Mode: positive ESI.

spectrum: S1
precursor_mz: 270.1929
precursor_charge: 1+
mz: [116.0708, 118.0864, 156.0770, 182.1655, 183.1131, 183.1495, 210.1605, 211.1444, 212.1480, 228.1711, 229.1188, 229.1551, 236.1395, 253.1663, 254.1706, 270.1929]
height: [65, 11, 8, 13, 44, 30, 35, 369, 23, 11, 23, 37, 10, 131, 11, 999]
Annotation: Likely formula C12H23N5O2 ([M+H]+, ion C12H24N5O2+). RT 1.1 min.
Annotated peaks: 270.1929: precursor; 253.1663: C12H21N4O2+ (loss of NH3); 211.1444: C11H19N2O2+ (loss of CH5N3); 210.1605: C11H20N3O+ (loss of CH4N2O); 183.1495: C10H19N2O+ (loss of C2H5N3O); 183.1131: C9H15N2O2+ (loss of C3H9N3); 116.0708: C5H10NO2+
Candidates for C12H23N5O2 [M+H]+, with the chance of each: 42% cyclo(L-Leu-Arg), CC(C)CC1NC(=O)C(CCCNC(=N)N)NC1=O; 4% CCC(C)C1NC(=O)C(CCCNC(=N)N)NC1=O (in silico); 54% other

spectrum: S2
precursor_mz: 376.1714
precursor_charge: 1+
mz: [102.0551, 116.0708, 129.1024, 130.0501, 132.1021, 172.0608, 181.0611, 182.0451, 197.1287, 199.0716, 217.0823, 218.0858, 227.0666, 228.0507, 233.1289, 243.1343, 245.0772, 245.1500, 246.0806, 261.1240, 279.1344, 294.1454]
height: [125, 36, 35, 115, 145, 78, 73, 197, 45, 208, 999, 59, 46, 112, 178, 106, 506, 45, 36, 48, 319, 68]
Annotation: Likely formula C15H25N3O8 ([M+H]+, ion C15H26N3O8+). RT 1.2 min.
Annotated peaks: 294.1454: C14H20N3O4+ (loss of CH6O4); 279.1344: C14H19N2O4+ (loss of CH7NO4); 261.1240: C14H17N2O3+; 245.1500: C11H21N2O4+; 245.0772: C9H13N2O6+; 243.1343: C11H19N2O4+; 233.1289: C13H17N2O2+; 228.0507: C9H10NO6+; 227.0666: C9H11N2O5+; 217.0823: C8H13N2O5+; 199.0716: C8H11N2O4+; 197.1287: C10H17N2O2+; 182.0451: C8H8NO4+; 181.0611: C8H9N2O3+; 172.0608: C7H10NO4+; 132.1021: C6H14NO2+; 130.0501: C5H8NO3+; 102.0551: C4H8NO2+

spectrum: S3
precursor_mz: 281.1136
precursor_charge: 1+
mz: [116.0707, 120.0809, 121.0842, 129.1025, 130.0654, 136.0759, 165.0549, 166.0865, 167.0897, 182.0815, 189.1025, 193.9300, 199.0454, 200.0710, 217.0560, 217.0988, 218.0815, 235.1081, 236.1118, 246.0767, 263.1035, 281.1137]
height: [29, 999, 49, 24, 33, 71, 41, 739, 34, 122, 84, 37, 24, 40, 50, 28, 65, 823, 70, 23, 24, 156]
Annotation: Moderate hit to Asp-Phe, NC(CC(=O)O)C(=O)NC(Cc1ccccc1)C(=O)O; C13H16N2O5 as [M+H]+. The formula is firmer than the structure. (Organic acids and derivatives / Carboxylic acids and derivatives). RT 1.3 min.
Annotated peaks: 281.1137: precursor; 246.0767: C13H12NO4+ (loss of H2O + NH3); 235.1081: C12H15N2O3+ (loss of CH2O2); 200.0710: C12H10NO2+ (loss of CH7NO3); 166.0865: C9H12NO2+; 130.0654: C9H8N+; 120.0809: C8H10N+

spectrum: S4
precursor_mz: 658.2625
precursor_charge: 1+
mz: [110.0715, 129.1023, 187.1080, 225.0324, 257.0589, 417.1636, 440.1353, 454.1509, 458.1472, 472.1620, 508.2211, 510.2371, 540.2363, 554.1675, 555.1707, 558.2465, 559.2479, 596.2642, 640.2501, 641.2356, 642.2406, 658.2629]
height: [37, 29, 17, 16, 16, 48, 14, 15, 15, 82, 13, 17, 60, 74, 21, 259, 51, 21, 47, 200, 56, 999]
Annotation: Formula C33H38ClF2N5O5 ([M+H]+), rings plus double bonds: 16. No structure assigned. RT 1.5 min.
Annotated peaks: 658.2629: precursor; 641.2356: C33H36ClF2N4O5+ (loss of NH3); 640.2501: C33H37ClF2N5O4+ (loss of H2O); 596.2642: C31H39ClN5O5+ (loss of C2F2); 540.2363: C28H35ClN5O4+; 458.1472: C23H25ClN3O5+; 187.1080: C8H15N2O3+; 129.1023: C6H13N2O+; 110.0715: C5H8N3+

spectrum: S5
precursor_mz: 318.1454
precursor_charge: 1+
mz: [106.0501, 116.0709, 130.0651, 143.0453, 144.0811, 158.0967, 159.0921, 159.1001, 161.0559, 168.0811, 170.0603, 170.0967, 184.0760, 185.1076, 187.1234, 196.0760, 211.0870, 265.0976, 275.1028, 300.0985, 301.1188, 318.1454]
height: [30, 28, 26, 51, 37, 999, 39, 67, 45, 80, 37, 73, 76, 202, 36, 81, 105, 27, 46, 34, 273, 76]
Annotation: Likely formula C16H19N3O4 ([M+H]+, ion C16H20N3O4+). RT 1.5 min.
Annotated peaks: 318.1454: precursor; 301.1188: C16H17N2O4+ (loss of NH3); 275.1028: C14H15N2O4+ (loss of C2H5N); 211.0870: C13H11N2O+; 196.0760: C13H10NO+; 185.1076: C12H13N2+; 184.0760: C12H10NO+; 170.0967: C12H12N+; 168.0811: C12H10N+; 161.0559: C5H9N2O4+; 158.0967: C11H12N+; 143.0453: C5H7N2O3+
Candidates for C16H19N3O4 [M+H]+, with the chance of each: 14% CC1NC(C(=O)NC(CO)C(=O)O)Cc2c1[nH]c1ccccc21 (in silico); 86% other

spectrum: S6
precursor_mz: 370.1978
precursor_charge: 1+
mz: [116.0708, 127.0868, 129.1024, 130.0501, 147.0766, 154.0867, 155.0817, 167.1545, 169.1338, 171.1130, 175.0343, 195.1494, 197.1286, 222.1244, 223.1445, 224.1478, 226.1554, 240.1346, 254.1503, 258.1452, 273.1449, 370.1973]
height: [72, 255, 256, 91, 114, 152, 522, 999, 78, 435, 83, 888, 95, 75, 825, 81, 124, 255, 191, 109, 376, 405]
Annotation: Likely formula C17H27N3O6 ([M+H]+, ion C17H28N3O6+). RT 1.5 min.
Annotated peaks: 370.1973: precursor; 273.1449: C12H21N2O5+ (loss of C5H7NO); 258.1452: C11H20N3O4+; 254.1503: C12H20N3O3+; 240.1346: C11H18N3O3+; 226.1554: C11H20N3O2+; 223.1445: C12H19N2O2+; 222.1244: C11H16N3O2+; 197.1286: C10H17N2O2+; 195.1494: C11H19N2O+; 175.0343: C5H7N2O5+; 171.1130: C8H15N2O2+; 169.1338: C9H17N2O+; 167.1545: C10H19N2+; 155.0817: C7H11N2O2+; 154.0867: C8H12NO2+; 147.0766: C5H11N2O3+; 130.0501: C5H8NO3+; 129.1024: C6H13N2O+; 127.0868: C6H11N2O+; 116.0708: C5H10NO2+

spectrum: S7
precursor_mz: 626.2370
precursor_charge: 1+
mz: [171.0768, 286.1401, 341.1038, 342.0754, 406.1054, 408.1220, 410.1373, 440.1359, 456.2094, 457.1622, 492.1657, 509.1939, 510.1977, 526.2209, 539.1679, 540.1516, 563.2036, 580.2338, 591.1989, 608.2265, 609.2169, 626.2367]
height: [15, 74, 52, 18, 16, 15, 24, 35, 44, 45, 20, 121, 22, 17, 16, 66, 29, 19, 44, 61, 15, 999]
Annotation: Formula only (level 4): ion C29H33FN7O8+; adduct uncertain. RT 1.5 min.
Annotated peaks: 626.2367: precursor; 608.2265: C29H31FN7O7+ (loss of H2O); 591.1989: C29H28FN6O7+ (loss of H2O + NH3); 580.2338: C28H31FN7O6+ (loss of CH2O2); 563.2036: C28H28FN6O6+ (loss of CH5NO2); 540.1516: C25H23FN5O8+ (loss of C4H10N2); 539.1679: C25H24FN6O7+ (loss of C4H9NO)

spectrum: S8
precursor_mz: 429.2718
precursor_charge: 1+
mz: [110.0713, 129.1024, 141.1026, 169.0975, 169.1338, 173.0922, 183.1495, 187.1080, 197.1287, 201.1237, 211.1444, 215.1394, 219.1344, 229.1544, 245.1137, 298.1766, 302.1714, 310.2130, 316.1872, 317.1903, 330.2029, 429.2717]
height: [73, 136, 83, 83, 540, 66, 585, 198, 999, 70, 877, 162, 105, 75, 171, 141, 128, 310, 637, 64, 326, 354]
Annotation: The ion is C20H37N4O6+. Class: Polypeptides. RT 1.6 min.
Annotated peaks: 429.2717: precursor; 330.2029: C15H28N3O5+ (loss of C5H9NO); 316.1872: C14H26N3O5+; 310.2130: C16H28N3O3+; 302.1714: C13H24N3O5+; 298.1766: C14H24N3O4+; 245.1137: C10H17N2O5+; 229.1544: C11H21N2O3+; 219.1344: C9H19N2O4+; 215.1394: C10H19N2O3+; 211.1444: C11H19N2O2+; 197.1287: C10H17N2O2+; 187.1080: C8H15N2O3+; 183.1495: C10H19N2O+; 173.0922: C7H13N2O3+; 169.1338: C9H17N2O+; 169.0975: C8H13N2O2+; 141.1026: C7H13N2O+; 129.1024: C6H13N2O+; 110.0713: C5H8N3+

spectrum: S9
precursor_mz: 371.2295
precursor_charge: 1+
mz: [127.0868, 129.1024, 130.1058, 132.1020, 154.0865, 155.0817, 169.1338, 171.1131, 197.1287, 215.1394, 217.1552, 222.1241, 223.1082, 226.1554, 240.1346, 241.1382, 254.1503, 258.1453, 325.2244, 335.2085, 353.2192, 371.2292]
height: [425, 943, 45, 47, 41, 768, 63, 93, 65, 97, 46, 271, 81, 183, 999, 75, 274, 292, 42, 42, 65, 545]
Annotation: Likely formula C17H30N4O5 ([M+H]+, ion C17H31N4O5+). Class: Polypeptides. RT 1.6 min.
Annotated peaks: 371.2292: precursor; 353.2192: C17H29N4O4+ (loss of H2O); 335.2085: C17H27N4O3+ (loss of 2 H2O); 325.2244: C16H29N4O3+ (loss of CH2O2); 258.1453: C11H20N3O4+; 254.1503: C12H20N3O3+; 240.1346: C11H18N3O3+; 226.1554: C11H20N3O2+; 223.1082: C11H15N2O3+; 222.1241: C11H16N3O2+; 217.1552: C10H21N2O3+; 215.1394: C10H19N2O3+; 197.1287: C10H17N2O2+; 171.1131: C8H15N2O2+; 169.1338: C9H17N2O+; 155.0817: C7H11N2O2+; 154.0865: C8H12NO2+; 132.1020: C6H14NO2+; 129.1024: C6H13N2O+; 127.0868: C6H11N2O+

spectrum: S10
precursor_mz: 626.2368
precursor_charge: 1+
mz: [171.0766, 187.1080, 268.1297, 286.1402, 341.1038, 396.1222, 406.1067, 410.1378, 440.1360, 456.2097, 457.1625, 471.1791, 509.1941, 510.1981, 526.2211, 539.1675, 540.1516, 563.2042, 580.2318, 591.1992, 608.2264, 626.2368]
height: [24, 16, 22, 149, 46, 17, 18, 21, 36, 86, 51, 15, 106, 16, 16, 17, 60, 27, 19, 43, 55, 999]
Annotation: Formula only (level 4): ion C29H33FN7O8+; adduct uncertain. RT 1.6 min.
Annotated peaks: 626.2368: precursor; 608.2264: C29H31FN7O7+ (loss of H2O); 591.1992: C29H28FN6O7+ (loss of H2O + NH3); 580.2318: C28H31FN7O6+ (loss of CH2O2); 563.2042: C28H28FN6O6+ (loss of CH5NO2); 540.1516: C25H23FN5O8+ (loss of C4H10N2); 539.1675: C25H24FN6O7+ (loss of C4H9NO); 187.1080: C8H15N2O3+; 171.0766: C7H11N2O3+

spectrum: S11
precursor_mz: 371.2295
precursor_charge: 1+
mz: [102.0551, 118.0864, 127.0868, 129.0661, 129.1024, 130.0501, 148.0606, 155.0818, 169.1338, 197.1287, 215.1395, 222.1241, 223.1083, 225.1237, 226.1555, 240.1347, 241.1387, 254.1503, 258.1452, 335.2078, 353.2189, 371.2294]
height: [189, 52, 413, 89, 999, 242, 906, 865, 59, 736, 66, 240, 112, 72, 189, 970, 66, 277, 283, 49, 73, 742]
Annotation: Likely formula C17H30N4O5 ([M+H]+, ion C17H31N4O5+). Class: Polypeptides. RT 1.7 min.
Annotated peaks: 371.2294: precursor; 353.2189: C17H29N4O4+ (loss of H2O); 335.2078: C17H27N4O3+ (loss of 2 H2O); 258.1452: C11H20N3O4+; 254.1503: C12H20N3O3+; 240.1347: C11H18N3O3+; 226.1555: C11H20N3O2+; 225.1237: C11H17N2O3+; 223.1083: C11H15N2O3+; 222.1241: C11H16N3O2+; 215.1395: C10H19N2O3+; 197.1287: C10H17N2O2+; 169.1338: C9H17N2O+; 155.0818: C7H11N2O2+; 148.0606: C5H10NO4+; 130.0501: C5H8NO3+; 129.1024: C6H13N2O+; 129.0661: C5H9N2O2+; 127.0868: C6H11N2O+; 118.0864: C5H12NO2+; 102.0551: C4H8NO2+

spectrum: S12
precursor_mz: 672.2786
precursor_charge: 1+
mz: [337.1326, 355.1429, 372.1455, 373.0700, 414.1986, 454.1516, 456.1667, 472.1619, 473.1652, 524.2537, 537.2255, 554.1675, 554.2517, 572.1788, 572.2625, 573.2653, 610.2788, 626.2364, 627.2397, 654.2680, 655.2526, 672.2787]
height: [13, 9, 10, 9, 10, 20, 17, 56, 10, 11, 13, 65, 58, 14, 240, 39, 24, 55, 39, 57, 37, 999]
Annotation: Formula C31H38FN7O9 ([M+H]+), rings plus double bonds: 16. No structure assigned. RT 1.7 min.
Annotated peaks: 672.2787: precursor; 655.2526: C31H36FN6O9+ (loss of NH3); 654.2680: C31H37FN7O8+ (loss of H2O); 626.2364: C29H33FN7O8+ (loss of C2H6O); 610.2788: C30H37FN7O6+ (loss of CH2O3); 572.1788: C26H27FN5O9+; 554.1675: C26H25FN5O8+

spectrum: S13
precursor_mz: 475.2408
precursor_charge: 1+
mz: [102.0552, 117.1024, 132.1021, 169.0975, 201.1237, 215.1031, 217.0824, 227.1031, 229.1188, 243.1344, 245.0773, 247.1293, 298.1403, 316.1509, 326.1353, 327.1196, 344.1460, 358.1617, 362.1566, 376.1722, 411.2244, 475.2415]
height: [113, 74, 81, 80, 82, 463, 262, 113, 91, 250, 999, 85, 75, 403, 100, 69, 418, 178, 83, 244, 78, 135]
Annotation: Likely formula C20H34N4O9 ([M+H]+, ion C20H35N4O9+). Class: Polypeptides. RT 1.8 min.
Annotated peaks: 475.2415: precursor; 411.2244: C19H31N4O6+ (loss of CH2O2 + H2O); 376.1722: C15H26N3O8+ (loss of C5H9NO); 362.1566: C14H24N3O8+; 358.1617: C15H24N3O7+; 344.1460: C14H22N3O7+; 327.1196: C14H19N2O7+; 326.1353: C14H20N3O6+; 316.1509: C13H22N3O6+; 298.1403: C13H20N3O5+; 247.1293: C10H19N2O5+; 245.0773: C9H13N2O6+; 243.1344: C11H19N2O4+; 229.1188: C10H17N2O4+; 227.1031: C10H15N2O4+; 217.0824: C8H13N2O5+; 215.1031: C9H15N2O4+; 169.0975: C8H13N2O2+; 132.1021: C6H14NO2+; 117.1024: C5H13N2O+; 102.0552: C4H8NO2+

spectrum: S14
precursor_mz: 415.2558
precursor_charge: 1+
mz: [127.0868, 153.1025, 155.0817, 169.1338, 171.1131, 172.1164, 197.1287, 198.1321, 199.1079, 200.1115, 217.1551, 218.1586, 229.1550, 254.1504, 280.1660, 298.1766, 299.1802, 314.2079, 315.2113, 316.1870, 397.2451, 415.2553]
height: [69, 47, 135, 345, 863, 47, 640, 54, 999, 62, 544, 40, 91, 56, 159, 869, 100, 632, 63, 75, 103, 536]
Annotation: Likely formula C19H34N4O6 ([M+H]+, ion C19H35N4O6+). Class: Polypeptides. RT 1.8 min.
Annotated peaks: 415.2553: precursor; 397.2451: C19H33N4O5+ (loss of H2O); 316.1870: C14H26N3O5+ (loss of C5H9NO); 314.2079: C15H28N3O4+; 298.1766: C14H24N3O4+; 280.1660: C14H22N3O3+; 254.1504: C12H20N3O3+; 229.1550: C11H21N2O3+; 217.1551: C10H21N2O3+; 199.1079: C9H15N2O3+; 197.1287: C10H17N2O2+; 171.1131: C8H15N2O2+; 169.1338: C9H17N2O+; 155.0817: C7H11N2O2+; 153.1025: C8H13N2O+; 127.0868: C6H11N2O+
Candidates for C19H34N4O6 [M+H]+, with the chance of each: 18% CC(C)C(NC(=O)C(NC(=O)C1CCCN1C(=O)C(N)C(C)O)C(C)C)C(=O)O (in silico); 82% other

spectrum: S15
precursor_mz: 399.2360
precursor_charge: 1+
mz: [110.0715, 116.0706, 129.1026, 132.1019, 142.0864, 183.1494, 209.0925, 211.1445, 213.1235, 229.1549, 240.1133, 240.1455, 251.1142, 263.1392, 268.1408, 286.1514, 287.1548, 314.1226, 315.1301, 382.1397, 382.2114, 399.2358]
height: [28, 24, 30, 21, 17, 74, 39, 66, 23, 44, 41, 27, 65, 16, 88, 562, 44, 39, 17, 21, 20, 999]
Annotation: Likely formula C17H30N6O5 ([M+H]+, ion C17H31N6O5+). RT 1.8 min.
Annotated peaks: 399.2358: precursor; 286.1514: C11H20N5O4+; 268.1408: C11H18N5O3+; 251.1142: C11H15N4O3+; 240.1455: C10H18N5O2+; 240.1133: C14H14N3O+; 229.1549: C11H21N2O3+; 213.1235: C10H17N2O3+; 211.1445: C11H19N2O2+; 209.0925: C10H13N2O3+; 183.1494: C10H19N2O+; 129.1026: C6H13N2O+; 116.0706: C5H10NO2+; 110.0715: C5H8N3+

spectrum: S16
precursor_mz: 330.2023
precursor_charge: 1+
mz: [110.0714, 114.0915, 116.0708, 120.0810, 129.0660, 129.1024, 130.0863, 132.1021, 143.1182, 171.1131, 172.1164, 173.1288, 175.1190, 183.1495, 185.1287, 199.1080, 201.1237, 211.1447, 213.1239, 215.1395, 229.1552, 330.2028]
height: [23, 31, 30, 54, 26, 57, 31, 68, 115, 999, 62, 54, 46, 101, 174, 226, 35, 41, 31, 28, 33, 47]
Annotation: Likely formula C15H27N3O5 ([M+H]+, ion C15H28N3O5+). RT 1.9 min.
Annotated peaks: 330.2028: precursor; 211.1447: C11H19N2O2+; 199.1080: C9H15N2O3+; 185.1287: C9H17N2O2+; 183.1495: C10H19N2O+; 173.1288: C8H17N2O2+; 171.1131: C8H15N2O2+; 143.1182: C7H15N2O+; 132.1021: C6H14NO2+; 129.1024: C6H13N2O+; 120.0810: C8H10N+

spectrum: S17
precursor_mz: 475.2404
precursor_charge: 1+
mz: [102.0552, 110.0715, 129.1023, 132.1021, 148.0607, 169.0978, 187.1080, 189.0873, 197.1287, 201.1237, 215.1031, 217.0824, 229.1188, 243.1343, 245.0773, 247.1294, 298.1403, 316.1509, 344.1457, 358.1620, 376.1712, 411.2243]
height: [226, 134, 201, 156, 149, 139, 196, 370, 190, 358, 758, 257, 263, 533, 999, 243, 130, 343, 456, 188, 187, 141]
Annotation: Likely formula C20H34N4O9 ([M+H]+, ion C20H35N4O9+). RT 1.9 min.
Annotated peaks: 411.2243: C19H31N4O6+ (loss of CH2O2 + H2O); 376.1712: C15H26N3O8+ (loss of C5H9NO); 358.1620: C15H24N3O7+; 344.1457: C14H22N3O7+; 316.1509: C13H22N3O6+; 298.1403: C13H20N3O5+; 247.1294: C10H19N2O5+; 245.0773: C9H13N2O6+; 243.1343: C11H19N2O4+; 229.1188: C10H17N2O4+; 217.0824: C8H13N2O5+; 215.1031: C9H15N2O4+; 197.1287: C10H17N2O2+; 189.0873: C7H13N2O4+; 187.1080: C8H15N2O3+; 169.0978: C8H13N2O2+; 148.0607: C5H10NO4+; 132.1021: C6H14NO2+; 129.1023: C6H13N2O+; 110.0715: C5H8N3+; 102.0552: C4H8NO2+

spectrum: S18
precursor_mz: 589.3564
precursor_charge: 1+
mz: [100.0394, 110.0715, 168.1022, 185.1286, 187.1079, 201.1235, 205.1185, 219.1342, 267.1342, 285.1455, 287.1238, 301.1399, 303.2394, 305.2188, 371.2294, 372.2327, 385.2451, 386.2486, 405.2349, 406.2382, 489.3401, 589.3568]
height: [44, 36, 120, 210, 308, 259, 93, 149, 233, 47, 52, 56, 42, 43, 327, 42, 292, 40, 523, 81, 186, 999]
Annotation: Likely formula C26H48N6O9 ([M+H]+, ion C26H49N6O9+). RT 2.0 min.
Annotated peaks: 589.3568: precursor; 489.3401: C22H45N6O6+; 405.2349: C17H33N4O7+; 305.2188: C13H29N4O4+; 303.2394: C14H31N4O3+; 301.1399: C13H21N2O6+; 287.1238: C12H19N2O6+; 267.1342: C13H19N2O4+; 219.1342: C9H19N2O4+; 205.1185: C8H17N2O4+; 187.1079: C8H15N2O3+; 185.1286: C9H17N2O2+; 168.1022: C9H14NO2+; 110.0715: C5H8N3+; 100.0394: C4H6NO2+

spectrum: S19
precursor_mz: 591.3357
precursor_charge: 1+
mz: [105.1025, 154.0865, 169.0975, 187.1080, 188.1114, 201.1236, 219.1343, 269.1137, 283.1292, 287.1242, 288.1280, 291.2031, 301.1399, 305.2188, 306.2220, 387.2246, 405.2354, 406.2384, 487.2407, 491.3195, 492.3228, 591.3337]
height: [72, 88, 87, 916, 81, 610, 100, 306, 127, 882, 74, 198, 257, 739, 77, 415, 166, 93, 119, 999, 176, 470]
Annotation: Likely formula C25H46N6O10 ([M+H]+, ion C25H47N6O10+). Class: Fatty Acyls. RT 2.0 min.
Annotated peaks: 591.3337: precursor; 491.3195: C21H43N6O7+; 487.2407: C21H35N4O9+; 405.2354: C17H33N4O7+; 387.2246: C17H31N4O6+; 305.2188: C13H29N4O4+; 301.1399: C13H21N2O6+; 291.2031: C12H27N4O4+; 287.1242: C12H19N2O6+; 283.1292: C13H19N2O5+; 269.1137: C12H17N2O5+; 219.1343: C9H19N2O4+; 187.1080: C8H15N2O3+; 169.0975: C8H13N2O2+; 154.0865: C8H12NO2+; 105.1025: C4H13N2O+
Candidates for C25H46N6O10 [M+H]+, with the chance of each: 17% NCCCCN(O)C(=O)CCC(O)=NCCCCCN(O)C(=O)CCC(O)=NCCCCN(O)C(=O)CCC(=O)O (in silico); 83% other

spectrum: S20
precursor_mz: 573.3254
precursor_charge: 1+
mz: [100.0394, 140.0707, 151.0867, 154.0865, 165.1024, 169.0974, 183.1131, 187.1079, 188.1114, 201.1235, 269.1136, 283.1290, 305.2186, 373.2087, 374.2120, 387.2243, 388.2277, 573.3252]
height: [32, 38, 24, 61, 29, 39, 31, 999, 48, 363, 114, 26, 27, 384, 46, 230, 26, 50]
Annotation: [M+H]+, C25H44N6O9, O=C1CCC(=O)N(O)CCCCCNC(=O)CCC(=O)N(O)CCCCNC(=O)CCC(=O)N(O)CCCCN1, 1,11,21-trihydroxy-1,6,11,16,21,26-hexazacyclohentriacontane-2,5,12,15,22,25-hexone [level 2]. Belongs to Phenylpropanoids and polyketides > Macrolactams. RT 2.1 min.
Annotated peaks: 573.3252: precursor; 387.2243: C17H31N4O6+; 373.2087: C16H29N4O6+; 305.2186: C13H29N4O4+; 283.1290: C13H19N2O5+; 269.1136: C12H17N2O5+; 187.1079: C8H15N2O3+; 183.1131: C9H15N2O2+; 169.0974: C8H13N2O2+; 165.1024: C9H13N2O+; 154.0865: C8H12NO2+; 151.0867: C8H11N2O+; 140.0707: C7H10NO2+; 100.0394: C4H6NO2+

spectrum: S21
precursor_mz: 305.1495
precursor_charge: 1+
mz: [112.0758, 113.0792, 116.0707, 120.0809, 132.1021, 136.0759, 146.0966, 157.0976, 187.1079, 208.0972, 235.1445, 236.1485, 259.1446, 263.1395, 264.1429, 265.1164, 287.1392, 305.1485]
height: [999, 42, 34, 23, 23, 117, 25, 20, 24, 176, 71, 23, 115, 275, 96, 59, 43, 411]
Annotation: Likely formula C16H20N2O4 ([M+H]+, ion C16H21N2O4+). RT 2.1 min.
Annotated peaks: 305.1485: precursor; 287.1392: C16H19N2O3+ (loss of H2O); 263.1395: C14H19N2O3+ (loss of C2H2O); 259.1446: C15H19N2O2+ (loss of CH2O2); 235.1445: C13H19N2O2+ (loss of C3H2O2); 208.0972: C11H14NO3+ (loss of C5H7NO); 136.0759: C8H10NO+; 112.0758: C6H10NO+
Candidates for C16H20N2O4 [M+H]+, with the chance of each: 22% CC(=O)N1CCCC1C(=O)NC(Cc1ccccc1)C(=O)O; 78% other

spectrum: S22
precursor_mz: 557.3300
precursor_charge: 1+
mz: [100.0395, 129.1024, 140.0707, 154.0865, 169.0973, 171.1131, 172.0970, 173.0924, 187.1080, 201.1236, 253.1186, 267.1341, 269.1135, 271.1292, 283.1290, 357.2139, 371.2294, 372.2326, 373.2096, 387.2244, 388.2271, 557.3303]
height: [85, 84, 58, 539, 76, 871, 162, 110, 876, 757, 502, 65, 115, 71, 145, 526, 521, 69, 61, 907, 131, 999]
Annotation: Likely formula C25H44N6O8 ([M+H]+, ion C25H45N6O8+). Class: Macrolactams. RT 2.2 min.
Annotated peaks: 557.3303: precursor; 387.2244: C17H31N4O6+; 371.2294: C17H31N4O5+; 357.2139: C16H29N4O5+; 283.1290: C13H19N2O5+; 271.1292: C12H19N2O5+; 269.1135: C12H17N2O5+; 267.1341: C13H19N2O4+; 253.1186: C12H17N2O4+; 187.1080: C8H15N2O3+; 173.0924: C7H13N2O3+; 172.0970: C8H14NO3+; 171.1131: C8H15N2O2+; 169.0973: C8H13N2O2+; 154.0865: C8H12NO2+; 140.0707: C7H10NO2+; 129.1024: C6H13N2O+; 100.0395: C4H6NO2+

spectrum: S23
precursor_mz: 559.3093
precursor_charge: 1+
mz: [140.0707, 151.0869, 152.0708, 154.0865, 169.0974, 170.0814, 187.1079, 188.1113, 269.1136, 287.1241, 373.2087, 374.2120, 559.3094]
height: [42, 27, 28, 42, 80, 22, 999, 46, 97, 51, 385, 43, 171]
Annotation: Tentative: Desferrioxamine X2 (C24H42N6O9, [M+H]+), O=C1CCC(=O)N(O)CCCCNC(=O)CCC(=O)N(O)CCCCNC(=O)CCC(=O)N(O)CCCCN1, or a close isomer. (Phenylpropanoids and polyketides / Macrolactams). RT 2.2 min.
Annotated peaks: 559.3094: precursor; 373.2087: C16H29N4O6+; 287.1241: C12H19N2O6+; 269.1136: C12H17N2O5+; 187.1079: C8H15N2O3+; 170.0814: C8H12NO3+; 169.0974: C8H13N2O2+; 154.0865: C8H12NO2+; 152.0708: C8H10NO2+; 151.0869: C8H11N2O+; 140.0707: C7H10NO2+

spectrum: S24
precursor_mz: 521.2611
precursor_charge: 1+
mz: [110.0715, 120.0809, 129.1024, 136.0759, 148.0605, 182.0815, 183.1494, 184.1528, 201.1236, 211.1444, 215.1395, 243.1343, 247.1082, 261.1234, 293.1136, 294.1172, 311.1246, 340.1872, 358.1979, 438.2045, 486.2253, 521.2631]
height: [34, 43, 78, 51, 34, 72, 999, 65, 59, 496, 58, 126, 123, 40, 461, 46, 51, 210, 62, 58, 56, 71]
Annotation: Likely formula C25H36N4O8 ([M+H]+, ion C25H37N4O8+). Class: Polypeptides. RT 2.2 min.
Annotated peaks: 521.2631: precursor; 486.2253: C25H32N3O7+ (loss of H2O + NH3); 358.1979: C16H28N3O6+; 340.1872: C16H26N3O5+; 311.1246: C14H19N2O6+; 293.1136: C14H17N2O5+; 261.1234: C14H17N2O3+; 247.1082: C13H15N2O3+; 243.1343: C11H19N2O4+; 215.1395: C10H19N2O3+; 211.1444: C11H19N2O2+; 183.1494: C10H19N2O+; 182.0815: C9H12NO3+; 136.0759: C8H10NO+; 129.1024: C6H13N2O+; 120.0809: C8H10N+

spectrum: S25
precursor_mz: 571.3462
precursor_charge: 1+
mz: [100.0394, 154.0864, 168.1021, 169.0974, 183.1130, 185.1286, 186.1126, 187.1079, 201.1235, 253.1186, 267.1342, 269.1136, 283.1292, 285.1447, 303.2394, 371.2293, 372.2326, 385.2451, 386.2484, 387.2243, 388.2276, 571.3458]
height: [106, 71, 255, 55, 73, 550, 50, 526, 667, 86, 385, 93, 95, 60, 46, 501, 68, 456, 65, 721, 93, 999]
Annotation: Likely formula C26H46N6O8 ([M+H]+, ion C26H47N6O8+). Class: Macrolactams. RT 2.2 min.
Annotated peaks: 571.3458: precursor; 387.2243: C17H31N4O6+; 385.2451: C18H33N4O5+; 371.2293: C17H31N4O5+; 303.2394: C14H31N4O3+; 285.1447: C13H21N2O5+; 283.1292: C13H19N2O5+; 269.1136: C12H17N2O5+; 267.1342: C13H19N2O4+; 253.1186: C12H17N2O4+; 187.1079: C8H15N2O3+; 186.1126: C9H16NO3+; 185.1286: C9H17N2O2+; 183.1130: C9H15N2O2+; 169.0974: C8H13N2O2+; 168.1021: C9H14NO2+; 154.0864: C8H12NO2+; 100.0394: C4H6NO2+

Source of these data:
Species: Streptomyces sp. CF124
Instrument: Q Exactive
Study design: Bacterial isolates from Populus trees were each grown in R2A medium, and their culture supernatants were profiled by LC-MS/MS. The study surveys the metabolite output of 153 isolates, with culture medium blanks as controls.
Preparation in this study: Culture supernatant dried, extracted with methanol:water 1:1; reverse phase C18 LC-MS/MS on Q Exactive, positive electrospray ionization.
Sample: method: C18 reverse phase, positive mode, Q Exactive; extract: methanol-water (1:1); strain: Streptomyces sp. CF124; medium: R2A; material: culture supernatant
Project: Populus trees 153 microbial isolates
Tags: Populus tree, Plant-microbiome
